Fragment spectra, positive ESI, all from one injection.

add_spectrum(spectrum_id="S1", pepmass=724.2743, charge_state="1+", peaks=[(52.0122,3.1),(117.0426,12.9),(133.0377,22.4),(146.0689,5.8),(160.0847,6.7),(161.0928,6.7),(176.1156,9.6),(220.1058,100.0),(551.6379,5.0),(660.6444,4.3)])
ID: No confident match or formula. Observed at 0.4 min.

add_spectrum(spectrum_id="S2", pepmass=182.0811, charge_state="1+", peaks=[(91.0547,6.5,"C7H7+"),(95.0497,3.1,"C6H7O+"),(119.0494,26.4,"C8H7O+"),(123.0443,34.3,"C7H7O2+"),(136.0758,100.0,"C8H10NO+"),(147.0441,18.6,"C9H7O2+"),(159.0132,9.4),(165.0547,45.3,"C9H9O3+"),(182.0810,4.4,"C9H12NO3+ (precursor)")])
ID: C9H11NO3, seen as [M+H]+. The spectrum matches Tyrosine, NC(Cc1ccc(O)cc1)C(=O)O (MSI level 2). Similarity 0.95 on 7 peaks. Observed at 0.4 min.

add_spectrum(spectrum_id="S3", pepmass=161.0822, charge_state="1+", peaks=[(54.0346,7.1,"C3H4N+"),(66.0346,3.8,"C4H4N+"),(67.0297,5.1,"C3H3N2+"),(68.0502,27.5,"C4H6N+"),(69.0454,7.1,"C3H5N2+"),(78.0346,2.2),(79.0297,8.8,"C4H3N2+"),(80.0501,2.6),(92.0500,8.9,"C6H6N+"),(93.0452,49.7,"C5H5N2+"),(94.0405,3.3,"C4H4N3+"),(94.0530,3.3),(95.0609,16.7,"C5H7N2+"),(96.0448,21.2),(105.0452,3.6,"C6H5N2+"),(107.0607,5.0,"C6H7N2+"),(108.0560,5.7,"C5H6N3+"),(110.0603,2.6),(111.0556,8.8),(119.0606,17.9,"C7H7N2+"),(120.0559,70.2,"C6H6N3+"),(121.0637,21.7,"C6H7N3+•"),(134.0714,16.5,"C7H8N3+"),(136.0506,3.8),(144.0555,2.6),(161.0822,100.0,"C8H9N4+ (precursor)")])
ID: Composition C8H9N4+; not identified further. (p = 1.00). Observed at 0.0 min.

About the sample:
Source given for the study: Homo sapiens
Instrument: Q Exactive
Sample: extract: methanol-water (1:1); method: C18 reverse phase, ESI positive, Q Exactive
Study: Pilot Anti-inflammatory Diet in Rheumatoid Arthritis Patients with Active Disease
Tags: rheumatoid arthritis, diet
